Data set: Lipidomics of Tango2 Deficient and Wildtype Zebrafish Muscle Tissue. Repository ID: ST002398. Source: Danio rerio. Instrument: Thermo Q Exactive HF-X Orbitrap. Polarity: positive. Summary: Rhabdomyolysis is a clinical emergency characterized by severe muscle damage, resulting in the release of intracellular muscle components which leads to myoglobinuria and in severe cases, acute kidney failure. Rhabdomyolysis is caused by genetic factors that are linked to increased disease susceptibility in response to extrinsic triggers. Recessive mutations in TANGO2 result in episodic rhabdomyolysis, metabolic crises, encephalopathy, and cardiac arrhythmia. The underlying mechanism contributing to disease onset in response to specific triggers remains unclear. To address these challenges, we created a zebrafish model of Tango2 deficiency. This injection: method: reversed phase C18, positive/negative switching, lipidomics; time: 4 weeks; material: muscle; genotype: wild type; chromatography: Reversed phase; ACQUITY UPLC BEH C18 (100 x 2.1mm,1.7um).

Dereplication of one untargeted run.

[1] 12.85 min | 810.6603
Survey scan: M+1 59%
- >40%: 95.086 [C7H11+] 545.458 [C35H61O4+]
- 10-40%: 67.055 [C5H7+] 79.055 [C6H7+] 81.070 [C6H9+] 93.071 [C7H9+] 109.102 [C8H13+] 121.101 [C9H13+] 184.073 215.140 215.161 264.268 515.413 [C33H55O4+] 565.425 [C37H57O4+]
Annotation: Lipid: TG 48:7 (C51H84O6, [M+NH4]+).

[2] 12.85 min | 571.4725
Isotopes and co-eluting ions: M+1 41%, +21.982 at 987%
- >40%: 67.055 [C5H7+] 69.071 [C5H9+] 79.055 [C6H7+] 81.071 [C6H9+] 83.086 [C6H11+] 93.070 [C7H9+] 95.086 [C7H11+] 107.086 [C8H11+] 121.102 [C9H13+] 135.117 [C10H15+] 571.473 [precursor]
- 10-40%: 55.055 [C4H7+] 97.102 [C7H13+] 109.102 [C8H13+]
Annotation: The ion is C37H63O4+. (p = 0.97)

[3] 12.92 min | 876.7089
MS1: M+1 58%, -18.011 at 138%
- >40%: 67.055 [C5H7+] 79.055 [C6H7+] 81.071 [C6H9+] 93.070 [C7H9+] 95.086 [C7H11+] 107.086 [C8H11+] 121.102 [C9H13+] 135.117 [C10H15+] 581.458 [C38H61O4+] 595.473 [C39H63O4+]
- 10-40%: 105.070 [C8H9+] 109.102 [C8H13+] 149.133 [C11H17+] 261.223 [C18H29O+]
Annotation: Lipid: TG 53:9 (C56H90O6, [M+NH4]+).
